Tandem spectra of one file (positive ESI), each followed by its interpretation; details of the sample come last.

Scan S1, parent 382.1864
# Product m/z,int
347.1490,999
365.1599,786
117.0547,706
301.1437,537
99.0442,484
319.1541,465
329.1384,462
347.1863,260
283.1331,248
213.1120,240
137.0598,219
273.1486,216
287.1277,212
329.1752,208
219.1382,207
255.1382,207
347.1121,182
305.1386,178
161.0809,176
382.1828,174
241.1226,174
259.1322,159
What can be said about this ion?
Ion C19H28NO7+, likely [M+NH4]+ of C19H24O7; structure open. Confidence 0.98. Retention 5.7 min.
Peak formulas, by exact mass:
382.1828: precursor
365.1599: C19H25O7+ (NH3 lost)
347.1490: C19H23O6+ (H2O + NH3 lost)
329.1384: C19H21O5+ (2 H2O + NH3 lost)
319.1541: C18H23O5+ (CH5NO2 lost)
305.1386: C17H21O5+ (C2H7NO2 lost)
301.1437: C18H21O4+ (CH7NO3 lost)
287.1277: C17H19O4+ (C2H9NO3 lost)
283.1331: C18H19O3+ (CH9NO4 lost)
273.1486: C17H21O3+
259.1322: C16H19O3+
255.1382: C17H19O2+
241.1226: C16H17O2+
219.1382: C14H19O2+
213.1120: C11H17O4+
161.0809: C7H13O4+
137.0598: C8H9O2+
117.0547: C5H9O3+
99.0442: C5H7O2+

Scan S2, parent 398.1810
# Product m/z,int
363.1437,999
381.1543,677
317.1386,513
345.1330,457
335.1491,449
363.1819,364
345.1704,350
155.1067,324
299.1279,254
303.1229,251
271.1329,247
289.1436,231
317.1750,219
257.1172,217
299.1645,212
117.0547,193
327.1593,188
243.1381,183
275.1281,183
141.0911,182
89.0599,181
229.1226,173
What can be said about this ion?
Ion C19H28NO8+, likely [M+NH4]+ of C19H24O8; structure open. Confidence 0.96. Retention 5.4 min.
Peak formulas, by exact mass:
381.1543: C19H25O8+ (NH3 lost)
363.1437: C19H23O7+ (H2O + NH3 lost)
345.1330: C19H21O6+ (2 H2O + NH3 lost)
335.1491: C18H23O6+ (CH5NO2 lost)
317.1386: C18H21O5+ (CH7NO3 lost)
303.1229: C17H19O5+ (C2H9NO3 lost)
299.1279: C18H19O4+ (CH9NO4 lost)
289.1436: C17H21O4+
275.1281: C16H19O4+
271.1329: C17H19O3+
257.1172: C16H17O3+
243.1381: C16H19O2+
229.1226: C15H17O2+
155.1067: C9H15O2+
141.0911: C8H13O2+
117.0547: C5H9O3+
89.0599: C4H9O2+

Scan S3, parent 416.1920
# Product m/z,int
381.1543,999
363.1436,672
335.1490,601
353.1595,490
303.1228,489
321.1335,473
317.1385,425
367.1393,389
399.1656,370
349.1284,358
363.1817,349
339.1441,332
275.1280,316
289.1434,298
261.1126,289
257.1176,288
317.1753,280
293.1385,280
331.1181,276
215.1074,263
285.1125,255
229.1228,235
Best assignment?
Ion C19H30NO9+, likely [M+NH4]+ of C19H26O9; structure open. Confidence 0.98. Retention 5.6 min.
Peak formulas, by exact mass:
399.1656: C19H27O9+ (NH3 lost)
381.1543: C19H25O8+ (H2O + NH3 lost)
367.1393: C18H23O8+ (CH7NO lost)
363.1436: C19H23O7+ (2 H2O + NH3 lost)
353.1595: C18H25O7+ (CH5NO2 lost)
349.1284: C18H21O7+ (CH9NO2 lost)
339.1441: C17H23O7+ (C2H7NO2 lost)
335.1490: C18H23O6+ (CH7NO3 lost)
331.1181: C18H19O6+ (CH11NO3 lost)
321.1335: C17H21O6+ (C2H9NO3 lost)
317.1385: C18H21O5+ (CH9NO4 lost)
303.1228: C17H19O5+
293.1385: C16H21O5+
289.1434: C17H21O4+
285.1125: C17H17O4+
275.1280: C16H19O4+
257.1176: C16H17O3+
215.1074: C14H15O2+

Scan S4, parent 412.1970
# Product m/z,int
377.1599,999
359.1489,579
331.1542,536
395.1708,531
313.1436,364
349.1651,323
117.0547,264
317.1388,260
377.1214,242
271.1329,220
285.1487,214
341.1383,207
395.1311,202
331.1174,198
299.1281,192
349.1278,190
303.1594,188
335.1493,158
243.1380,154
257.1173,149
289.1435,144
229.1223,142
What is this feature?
Ion C20H30NO8+, likely [M+NH4]+ of C20H26O8; structure open. Confidence 0.97. Retention 5.4 min.
Peak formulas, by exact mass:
395.1708: C20H27O8+ (NH3 lost)
377.1599: C20H25O7+ (H2O + NH3 lost)
359.1489: C20H23O6+ (2 H2O + NH3 lost)
349.1651: C19H25O6+ (CH5NO2 lost)
349.1278: C18H21O7+ (C2H9NO lost)
341.1383: C20H21O5+ (H9NO3 lost)
335.1493: C18H23O6+ (C2H7NO2 lost)
331.1542: C19H23O5+ (CH7NO3 lost)
331.1174: C18H19O6+ (C2H11NO2 lost)
317.1388: C18H21O5+ (C2H9NO3 lost)
313.1436: C19H21O4+ (CH9NO4 lost)
303.1594: C18H23O4+
299.1281: C18H19O4+
289.1435: C17H21O4+
285.1487: C18H21O3+
271.1329: C17H19O3+
243.1380: C16H19O2+
229.1223: C15H17O2+
117.0547: C5H9O3+

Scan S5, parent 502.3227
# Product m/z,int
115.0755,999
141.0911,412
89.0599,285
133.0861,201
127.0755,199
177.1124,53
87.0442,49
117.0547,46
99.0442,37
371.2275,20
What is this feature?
Ion C22H48NO11+, likely [M+NH4]+ of C22H44O11; structure open. Confidence 0.99. Retention 5.6 min.
Peak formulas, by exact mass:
177.1124: C8H17O4+
141.0911: C8H13O2+
133.0861: C6H13O3+
127.0755: C7H11O2+
117.0547: C5H9O3+
115.0755: C6H11O2+
89.0599: C4H9O2+
87.0442: C4H7O2+

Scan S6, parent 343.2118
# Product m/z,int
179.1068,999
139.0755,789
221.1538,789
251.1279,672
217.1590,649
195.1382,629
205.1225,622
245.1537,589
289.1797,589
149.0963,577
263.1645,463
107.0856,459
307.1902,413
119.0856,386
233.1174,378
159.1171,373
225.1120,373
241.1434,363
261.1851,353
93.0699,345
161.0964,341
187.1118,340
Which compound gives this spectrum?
Ion formula C18H31O6+; adduct and structure open. Confidence 1.00. Retention 5.4 min.
Peak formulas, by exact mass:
307.1902: C18H27O4+ (2 H2O lost)
289.1797: C18H25O3+ (3 H2O lost)
263.1645: C16H23O3+ (C2H8O3 lost)
261.1851: C17H25O2+ (CH6O4 lost)
245.1537: C16H21O2+ (C2H10O4 lost)
241.1434: C13H21O4+
225.1120: C12H17O4+
221.1538: C14H21O2+
217.1590: C15H21O+
195.1382: C12H19O2+
187.1118: C13H15O+
179.1068: C11H15O2+
161.0964: C11H13O+
159.1171: C12H15+
149.0963: C10H13O+
139.0755: C8H11O2+
119.0856: C9H11+
107.0856: C8H11+
93.0699: C7H9+

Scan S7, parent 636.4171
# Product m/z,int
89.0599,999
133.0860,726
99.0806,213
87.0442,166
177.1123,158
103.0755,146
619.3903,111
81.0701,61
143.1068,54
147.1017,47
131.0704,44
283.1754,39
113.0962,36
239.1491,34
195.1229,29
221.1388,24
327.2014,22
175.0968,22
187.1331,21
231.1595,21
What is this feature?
Ion C28H62NO14+, likely [M+NH4]+ of C28H58O14; structure open. Confidence 0.99. Retention 5.3 min.
Peak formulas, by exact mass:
619.3903: C28H59O14+ (NH3 lost)
177.1123: C8H17O4+
147.1017: C7H15O3+
143.1068: C8H15O2+
133.0860: C6H13O3+
131.0704: C6H11O3+
103.0755: C5H11O2+
99.0806: C6H11O+
89.0599: C4H9O2+
87.0442: C4H7O2+
81.0701: C6H9+

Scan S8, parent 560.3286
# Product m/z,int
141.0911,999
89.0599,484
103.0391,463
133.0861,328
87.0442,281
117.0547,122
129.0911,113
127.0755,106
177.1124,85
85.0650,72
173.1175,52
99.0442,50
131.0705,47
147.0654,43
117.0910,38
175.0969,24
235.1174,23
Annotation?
Ion C24H50NO13+, likely [M+NH4]+ of C24H46O13; structure open. Confidence 0.98. Retention 5.6 min.
Peak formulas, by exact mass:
177.1124: C8H17O4+
173.1175: C9H17O3+
147.0654: C6H11O4+
141.0911: C8H13O2+
133.0861: C6H13O3+
131.0705: C6H11O3+
129.0911: C7H13O2+
127.0755: C7H11O2+
117.0547: C5H9O3+
103.0391: C4H7O3+
99.0442: C5H7O2+
89.0599: C4H9O2+
87.0442: C4H7O2+
85.0650: C5H9O+

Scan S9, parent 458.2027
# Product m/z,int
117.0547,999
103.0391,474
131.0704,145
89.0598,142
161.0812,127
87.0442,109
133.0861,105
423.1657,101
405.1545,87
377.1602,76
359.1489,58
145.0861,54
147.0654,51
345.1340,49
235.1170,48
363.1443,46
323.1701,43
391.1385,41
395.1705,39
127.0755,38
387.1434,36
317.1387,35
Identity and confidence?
Ion C21H32NO10+, likely [M+NH4]+ of C21H28O10; structure open. Confidence 0.94. Retention 5.3 min.
Peak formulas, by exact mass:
423.1657: C21H27O9+ (H2O + NH3 lost)
405.1545: C21H25O8+ (2 H2O + NH3 lost)
391.1385: C20H23O8+ (CH9NO2 lost)
377.1602: C20H25O7+ (CH7NO3 lost)
363.1443: C19H23O7+ (C2H9NO3 lost)
359.1489: C20H23O6+ (CH9NO4 lost)
345.1340: C19H21O6+
323.1701: C14H27O8+
235.1170: C10H19O6+
161.0812: C7H13O4+
147.0654: C6H11O4+
145.0861: C7H13O3+
133.0861: C6H13O3+
131.0704: C6H11O3+
117.0547: C5H9O3+
103.0391: C4H7O3+
89.0598: C4H9O2+
87.0442: C4H7O2+

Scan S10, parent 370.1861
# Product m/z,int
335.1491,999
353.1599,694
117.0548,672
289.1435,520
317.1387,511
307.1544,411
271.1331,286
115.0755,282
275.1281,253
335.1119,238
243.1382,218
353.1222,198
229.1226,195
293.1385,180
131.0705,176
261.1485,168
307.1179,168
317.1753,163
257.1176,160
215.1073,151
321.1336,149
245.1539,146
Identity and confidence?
Ion C18H28NO7+, likely [M+NH4]+ of C18H24O7; structure open. Confidence 0.95. Retention 5.5 min.
Peak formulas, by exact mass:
353.1599: C18H25O7+ (NH3 lost)
335.1491: C18H23O6+ (H2O + NH3 lost)
321.1336: C17H21O6+ (CH7NO lost)
317.1387: C18H21O5+ (2 H2O + NH3 lost)
307.1544: C17H23O5+ (CH5NO2 lost)
307.1179: C16H19O6+ (C2H9NO lost)
293.1385: C16H21O5+ (C2H7NO2 lost)
289.1435: C17H21O4+ (CH7NO3 lost)
275.1281: C16H19O4+ (C2H9NO3 lost)
271.1331: C17H19O3+ (CH9NO4 lost)
261.1485: C16H21O3+
257.1176: C16H17O3+
245.1539: C16H21O2+
243.1382: C16H19O2+
229.1226: C15H17O2+
131.0705: C6H11O3+
117.0548: C5H9O3+
115.0755: C6H11O2+

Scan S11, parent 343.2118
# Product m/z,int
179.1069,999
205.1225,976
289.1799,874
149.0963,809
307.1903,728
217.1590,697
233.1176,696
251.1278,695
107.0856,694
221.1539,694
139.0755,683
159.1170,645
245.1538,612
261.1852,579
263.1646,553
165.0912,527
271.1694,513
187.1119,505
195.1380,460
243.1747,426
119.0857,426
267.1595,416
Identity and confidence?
Ion formula C18H31O6+; adduct and structure open. Confidence 1.00. Retention 5.3 min.
Peak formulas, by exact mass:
307.1903: C18H27O4+ (2 H2O lost)
289.1799: C18H25O3+ (3 H2O lost)
271.1694: C18H23O2+ (H8O4 lost)
267.1595: C15H23O4+ (C3H8O2 lost)
263.1646: C16H23O3+ (C2H8O3 lost)
261.1852: C17H25O2+ (CH6O4 lost)
245.1538: C16H21O2+ (C2H10O4 lost)
243.1747: C17H23O+
221.1539: C14H21O2+
217.1590: C15H21O+
195.1380: C12H19O2+
187.1119: C13H15O+
179.1069: C11H15O2+
165.0912: C10H13O2+
159.1170: C12H15+
149.0963: C10H13O+
139.0755: C8H11O2+
119.0857: C9H11+
107.0856: C8H11+

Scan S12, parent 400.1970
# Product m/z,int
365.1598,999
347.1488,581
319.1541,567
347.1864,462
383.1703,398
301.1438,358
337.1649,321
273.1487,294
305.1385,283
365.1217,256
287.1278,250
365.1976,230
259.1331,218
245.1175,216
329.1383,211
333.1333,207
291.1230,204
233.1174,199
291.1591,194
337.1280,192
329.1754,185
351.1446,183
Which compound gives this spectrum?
Ion C19H30NO8+, likely [M+NH4]+ of C19H26O8; structure open. Confidence 0.94. Retention 5.6 min.
Peak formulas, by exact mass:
383.1703: C19H27O8+ (NH3 lost)
365.1598: C19H25O7+ (H2O + NH3 lost)
351.1446: C18H23O7+ (CH7NO lost)
347.1488: C19H23O6+ (2 H2O + NH3 lost)
337.1649: C18H25O6+ (CH5NO2 lost)
337.1280: C17H21O7+ (C2H9NO lost)
333.1333: C18H21O6+ (CH9NO2 lost)
329.1383: C19H21O5+ (H9NO3 lost)
319.1541: C18H23O5+ (CH7NO3 lost)
305.1385: C17H21O5+ (C2H9NO3 lost)
301.1438: C18H21O4+ (CH9NO4 lost)
291.1591: C17H23O4+
291.1230: C16H19O5+
287.1278: C17H19O4+
273.1487: C17H21O3+
259.1331: C16H19O3+
233.1174: C14H17O3+

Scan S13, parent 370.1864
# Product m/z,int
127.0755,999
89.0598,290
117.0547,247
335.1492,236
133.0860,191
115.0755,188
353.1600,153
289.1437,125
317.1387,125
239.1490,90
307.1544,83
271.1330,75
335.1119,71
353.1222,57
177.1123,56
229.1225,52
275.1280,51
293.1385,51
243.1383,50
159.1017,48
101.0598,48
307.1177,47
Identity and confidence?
Ion C18H28NO7+, likely [M+NH4]+ of C18H24O7; structure open. Confidence 0.98. Retention 5.4 min.
Peak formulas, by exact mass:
353.1600: C18H25O7+ (NH3 lost)
335.1492: C18H23O6+ (H2O + NH3 lost)
317.1387: C18H21O5+ (2 H2O + NH3 lost)
307.1544: C17H23O5+ (CH5NO2 lost)
307.1177: C16H19O6+ (C2H9NO lost)
293.1385: C16H21O5+ (C2H7NO2 lost)
289.1437: C17H21O4+ (CH7NO3 lost)
275.1280: C16H19O4+ (C2H9NO3 lost)
271.1330: C17H19O3+ (CH9NO4 lost)
243.1383: C16H19O2+
239.1490: C10H23O6+
229.1225: C15H17O2+
177.1123: C8H17O4+
159.1017: C8H15O3+
133.0860: C6H13O3+
127.0755: C7H11O2+
117.0547: C5H9O3+
115.0755: C6H11O2+
101.0598: C5H9O2+
89.0598: C4H9O2+

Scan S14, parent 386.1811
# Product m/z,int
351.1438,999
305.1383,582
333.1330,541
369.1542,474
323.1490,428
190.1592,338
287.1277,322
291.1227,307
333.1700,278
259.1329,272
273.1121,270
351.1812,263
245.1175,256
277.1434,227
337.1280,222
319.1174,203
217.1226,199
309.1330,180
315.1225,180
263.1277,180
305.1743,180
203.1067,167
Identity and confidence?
Ion formula C18H28NO8+; adduct and structure open. Confidence 1.00. Retention 5.4 min.
Peak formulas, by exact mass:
369.1542: C18H25O8+ (NH3 lost)
351.1438: C18H23O7+ (H2O + NH3 lost)
337.1280: C17H21O7+ (CH7NO lost)
333.1330: C18H21O6+ (2 H2O + NH3 lost)
323.1490: C17H23O6+ (CH5NO2 lost)
319.1174: C17H19O6+ (CH9NO2 lost)
315.1225: C18H19O5+ (H9NO3 lost)
309.1330: C16H21O6+ (C2H7NO2 lost)
305.1383: C17H21O5+ (CH7NO3 lost)
291.1227: C16H19O5+ (C2H9NO3 lost)
287.1277: C17H19O4+ (CH9NO4 lost)
277.1434: C16H21O4+
273.1121: C16H17O4+
263.1277: C15H19O4+
259.1329: C16H19O3+
245.1175: C15H17O3+
217.1226: C14H17O2+
203.1067: C13H15O2+
190.1592: C13H20N+

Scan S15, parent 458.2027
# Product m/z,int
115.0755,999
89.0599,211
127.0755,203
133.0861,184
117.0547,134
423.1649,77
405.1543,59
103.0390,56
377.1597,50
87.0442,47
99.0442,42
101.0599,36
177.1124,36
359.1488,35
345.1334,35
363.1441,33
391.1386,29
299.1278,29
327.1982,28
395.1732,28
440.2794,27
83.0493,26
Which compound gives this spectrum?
Tentative composition C21H32NO10+. Confidence 0.56. Retention 5.4 min.
Peak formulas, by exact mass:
423.1649: C21H27O9+ (H2O + NH3 lost)
405.1543: C21H25O8+ (2 H2O + NH3 lost)
377.1597: C20H25O7+ (CH7NO3 lost)
133.0861: C6H13O3+
127.0755: C7H11O2+
117.0547: C5H9O3+
115.0755: C6H11O2+
103.0390: C4H7O3+
99.0442: C5H7O2+
89.0599: C4H9O2+
87.0442: C4H7O2+

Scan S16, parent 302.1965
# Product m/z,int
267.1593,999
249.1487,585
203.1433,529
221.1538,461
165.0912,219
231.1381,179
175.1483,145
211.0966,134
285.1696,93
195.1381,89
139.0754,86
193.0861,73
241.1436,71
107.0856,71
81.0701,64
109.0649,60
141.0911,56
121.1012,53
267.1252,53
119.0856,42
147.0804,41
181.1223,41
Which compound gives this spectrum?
Ion C15H28NO5+, likely [M+NH4]+ of C15H24O5; structure open. Confidence 1.00. Retention 5.6 min.
Peak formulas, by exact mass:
285.1696: C15H25O5+ (NH3 lost)
267.1593: C15H23O4+ (H2O + NH3 lost)
249.1487: C15H21O3+ (2 H2O + NH3 lost)
241.1436: C13H21O4+ (C2H7NO lost)
231.1381: C15H19O2+ (H9NO3 lost)
221.1538: C14H21O2+ (CH7NO3 lost)
203.1433: C14H19O+ (CH9NO4 lost)
195.1381: C12H19O2+
181.1223: C11H17O2+
175.1483: C13H19+
165.0912: C10H13O2+
147.0804: C10H11O+
141.0911: C8H13O2+
139.0754: C8H11O2+
121.1012: C9H13+
119.0856: C9H11+
109.0649: C7H9O+
107.0856: C8H11+
81.0701: C6H9+

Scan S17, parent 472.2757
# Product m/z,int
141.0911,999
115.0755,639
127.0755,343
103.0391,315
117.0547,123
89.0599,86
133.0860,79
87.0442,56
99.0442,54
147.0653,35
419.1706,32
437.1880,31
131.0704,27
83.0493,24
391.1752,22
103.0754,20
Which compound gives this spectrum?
Ion C20H42NO11+, likely [M+NH4]+ of C20H38O11; structure open. Confidence 0.95. Retention 5.7 min.
Peak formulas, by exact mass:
141.0911: C8H13O2+
133.0860: C6H13O3+
127.0755: C7H11O2+
117.0547: C5H9O3+
115.0755: C6H11O2+
103.0391: C4H7O3+
99.0442: C5H7O2+
89.0599: C4H9O2+
87.0442: C4H7O2+

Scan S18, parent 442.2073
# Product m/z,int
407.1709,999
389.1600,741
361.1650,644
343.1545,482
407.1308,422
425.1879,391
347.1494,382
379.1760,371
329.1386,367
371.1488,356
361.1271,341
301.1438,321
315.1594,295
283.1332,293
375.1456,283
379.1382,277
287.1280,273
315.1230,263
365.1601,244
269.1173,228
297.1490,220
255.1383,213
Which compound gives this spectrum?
Ion C21H32NO9+, likely [M+NH4]+ of C21H28O9; structure open. Confidence 0.98. Retention 5.5 min.
Peak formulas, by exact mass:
407.1709: C21H27O8+ (H2O + NH3 lost)
389.1600: C21H25O7+ (2 H2O + NH3 lost)
379.1760: C20H27O7+ (CH5NO2 lost)
379.1382: C19H23O8+ (C2H9NO lost)
371.1488: C21H23O6+ (H9NO3 lost)
365.1601: C19H25O7+ (C2H7NO2 lost)
361.1650: C20H25O6+ (CH7NO3 lost)
347.1494: C19H23O6+ (C2H9NO3 lost)
343.1545: C20H23O5+ (CH9NO4 lost)
329.1386: C19H21O5+
315.1594: C19H23O4+
315.1230: C18H19O5+
301.1438: C18H21O4+
297.1490: C19H21O3+
283.1332: C18H19O3+

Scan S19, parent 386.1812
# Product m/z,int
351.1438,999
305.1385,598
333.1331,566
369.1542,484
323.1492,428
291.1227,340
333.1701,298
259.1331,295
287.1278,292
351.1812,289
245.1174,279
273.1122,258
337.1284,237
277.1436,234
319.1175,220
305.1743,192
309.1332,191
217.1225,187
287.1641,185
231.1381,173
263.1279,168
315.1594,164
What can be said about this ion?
Ion C18H28NO8+, likely [M+NH4]+ of C18H24O8; structure open. Confidence 0.98. Retention 5.6 min.
Peak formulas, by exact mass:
369.1542: C18H25O8+ (NH3 lost)
351.1438: C18H23O7+ (H2O + NH3 lost)
337.1284: C17H21O7+ (CH7NO lost)
333.1331: C18H21O6+ (2 H2O + NH3 lost)
323.1492: C17H23O6+ (CH5NO2 lost)
319.1175: C17H19O6+ (CH9NO2 lost)
309.1332: C16H21O6+ (C2H7NO2 lost)
305.1385: C17H21O5+ (CH7NO3 lost)
291.1227: C16H19O5+ (C2H9NO3 lost)
287.1278: C17H19O4+ (CH9NO4 lost)
277.1436: C16H21O4+
273.1122: C16H17O4+
263.1279: C15H19O4+
259.1331: C16H19O3+
245.1174: C15H17O3+
231.1381: C15H19O2+
217.1225: C14H17O2+

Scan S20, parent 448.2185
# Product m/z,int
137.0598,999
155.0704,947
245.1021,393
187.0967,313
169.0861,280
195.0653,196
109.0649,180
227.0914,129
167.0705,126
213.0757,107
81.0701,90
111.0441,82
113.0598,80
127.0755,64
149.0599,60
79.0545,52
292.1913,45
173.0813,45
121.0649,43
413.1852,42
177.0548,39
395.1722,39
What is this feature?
Ion C20H34NO10+, likely [M+NH4]+ of C20H30O10; structure open. Confidence 0.98. Retention 5.7 min.
Peak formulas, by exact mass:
292.1913: C17H26NO3+
245.1021: C11H17O6+
227.0914: C11H15O5+
213.0757: C10H13O5+
195.0653: C10H11O4+
187.0967: C9H15O4+
173.0813: C8H13O4+
169.0861: C9H13O3+
167.0705: C9H11O3+
155.0704: C8H11O3+
149.0599: C9H9O2+
137.0598: C8H9O2+
127.0755: C7H11O2+
121.0649: C8H9O+
113.0598: C6H9O2+
111.0441: C6H7O2+
109.0649: C7H9O+
81.0701: C6H9+
79.0545: C6H7+

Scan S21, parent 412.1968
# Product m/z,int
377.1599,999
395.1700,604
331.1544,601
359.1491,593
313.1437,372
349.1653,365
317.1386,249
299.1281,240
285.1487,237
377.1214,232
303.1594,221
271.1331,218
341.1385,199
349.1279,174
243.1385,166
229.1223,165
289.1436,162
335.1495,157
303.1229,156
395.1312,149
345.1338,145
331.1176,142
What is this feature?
Ion C20H30NO8+, likely [M+NH4]+ of C20H26O8; structure open. Confidence 0.97. Retention 5.5 min.
Peak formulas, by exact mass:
395.1700: C20H27O8+ (NH3 lost)
377.1599: C20H25O7+ (H2O + NH3 lost)
359.1491: C20H23O6+ (2 H2O + NH3 lost)
349.1653: C19H25O6+ (CH5NO2 lost)
349.1279: C18H21O7+ (C2H9NO lost)
345.1338: C19H21O6+ (CH9NO2 lost)
341.1385: C20H21O5+ (H9NO3 lost)
335.1495: C18H23O6+ (C2H7NO2 lost)
331.1544: C19H23O5+ (CH7NO3 lost)
331.1176: C18H19O6+ (C2H11NO2 lost)
317.1386: C18H21O5+ (C2H9NO3 lost)
313.1437: C19H21O4+ (CH9NO4 lost)
303.1594: C18H23O4+
303.1229: C17H19O5+
299.1281: C18H19O4+
289.1436: C17H21O4+
285.1487: C18H21O3+
271.1331: C17H19O3+
243.1385: C16H19O2+
229.1223: C15H17O2+

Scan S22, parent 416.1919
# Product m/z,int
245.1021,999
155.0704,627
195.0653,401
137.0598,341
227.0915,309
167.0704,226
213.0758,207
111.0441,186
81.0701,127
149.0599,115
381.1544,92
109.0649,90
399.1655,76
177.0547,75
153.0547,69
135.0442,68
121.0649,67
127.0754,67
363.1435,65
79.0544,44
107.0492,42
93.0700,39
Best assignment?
Ion C19H30NO9+, likely [M+NH4]+ of C19H26O9; structure open. Confidence 0.99. Retention 5.4 min.
Peak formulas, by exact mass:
399.1655: C19H27O9+ (NH3 lost)
381.1544: C19H25O8+ (H2O + NH3 lost)
363.1435: C19H23O7+ (2 H2O + NH3 lost)
245.1021: C11H17O6+
227.0915: C11H15O5+
213.0758: C10H13O5+
195.0653: C10H11O4+
177.0547: C10H9O3+
167.0704: C9H11O3+
155.0704: C8H11O3+
153.0547: C8H9O3+
149.0599: C9H9O2+
137.0598: C8H9O2+
135.0442: C8H7O2+
127.0754: C7H11O2+
121.0649: C8H9O+
111.0441: C6H7O2+
109.0649: C7H9O+
107.0492: C7H7O+
81.0701: C6H9+
79.0544: C6H7+

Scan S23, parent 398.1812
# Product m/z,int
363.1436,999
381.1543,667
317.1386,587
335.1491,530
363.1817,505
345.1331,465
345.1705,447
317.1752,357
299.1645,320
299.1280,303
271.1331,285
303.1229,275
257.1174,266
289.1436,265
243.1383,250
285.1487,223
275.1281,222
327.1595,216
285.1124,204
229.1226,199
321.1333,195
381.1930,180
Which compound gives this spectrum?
Ion C19H28NO8+, likely [M+NH4]+ of C19H24O8; structure open. Confidence 0.99. Retention 5.7 min.
Peak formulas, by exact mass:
381.1543: C19H25O8+ (NH3 lost)
363.1436: C19H23O7+ (H2O + NH3 lost)
345.1331: C19H21O6+ (2 H2O + NH3 lost)
335.1491: C18H23O6+ (CH5NO2 lost)
321.1333: C17H21O6+ (C2H7NO2 lost)
317.1386: C18H21O5+ (CH7NO3 lost)
303.1229: C17H19O5+ (C2H9NO3 lost)
299.1280: C18H19O4+ (CH9NO4 lost)
289.1436: C17H21O4+
285.1487: C18H21O3+
285.1124: C17H17O4+
275.1281: C16H19O4+
271.1331: C17H19O3+
257.1174: C16H17O3+
243.1383: C16H19O2+
229.1226: C15H17O2+

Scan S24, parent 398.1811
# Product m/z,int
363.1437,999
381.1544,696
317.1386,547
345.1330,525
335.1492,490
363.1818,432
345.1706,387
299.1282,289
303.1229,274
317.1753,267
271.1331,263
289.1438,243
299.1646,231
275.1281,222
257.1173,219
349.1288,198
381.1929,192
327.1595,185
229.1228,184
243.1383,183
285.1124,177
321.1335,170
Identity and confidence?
Ion C19H28NO8+, likely [M+NH4]+ of C19H24O8; structure open. Confidence 0.97. Retention 5.5 min.
Peak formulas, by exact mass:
381.1544: C19H25O8+ (NH3 lost)
363.1437: C19H23O7+ (H2O + NH3 lost)
349.1288: C18H21O7+ (CH7NO lost)
345.1330: C19H21O6+ (2 H2O + NH3 lost)
335.1492: C18H23O6+ (CH5NO2 lost)
321.1335: C17H21O6+ (C2H7NO2 lost)
317.1386: C18H21O5+ (CH7NO3 lost)
303.1229: C17H19O5+ (C2H9NO3 lost)
299.1282: C18H19O4+ (CH9NO4 lost)
289.1438: C17H21O4+
285.1124: C17H17O4+
275.1281: C16H19O4+
271.1331: C17H19O3+
257.1173: C16H17O3+
243.1383: C16H19O2+
229.1228: C15H17O2+

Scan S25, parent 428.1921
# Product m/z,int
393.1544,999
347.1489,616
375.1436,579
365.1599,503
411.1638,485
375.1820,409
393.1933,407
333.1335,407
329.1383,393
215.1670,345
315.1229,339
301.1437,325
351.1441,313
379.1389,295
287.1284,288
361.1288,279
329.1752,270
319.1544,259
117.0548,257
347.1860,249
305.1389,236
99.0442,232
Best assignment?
Ion formula C20H30NO9+; adduct and structure open. Confidence 1.00. Retention 5.6 min.
Peak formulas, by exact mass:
393.1544: C20H25O8+ (H2O + NH3 lost)
379.1389: C19H23O8+ (CH7NO lost)
375.1436: C20H23O7+ (2 H2O + NH3 lost)
365.1599: C19H25O7+ (CH5NO2 lost)
361.1288: C19H21O7+ (CH9NO2 lost)
351.1441: C18H23O7+ (C2H7NO2 lost)
347.1489: C19H23O6+ (CH7NO3 lost)
333.1335: C18H21O6+ (C2H9NO3 lost)
329.1383: C19H21O5+ (CH9NO4 lost)
319.1544: C18H23O5+
315.1229: C18H19O5+
305.1389: C17H21O5+
301.1437: C18H21O4+
287.1284: C17H19O4+
215.1670: C15H21N+•
117.0548: C5H9O3+
99.0442: C5H7O2+

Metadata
Source given for the study: Ocean Environmental Samples
Acquired on: Q Exactive
Method: Q Exactive
Study: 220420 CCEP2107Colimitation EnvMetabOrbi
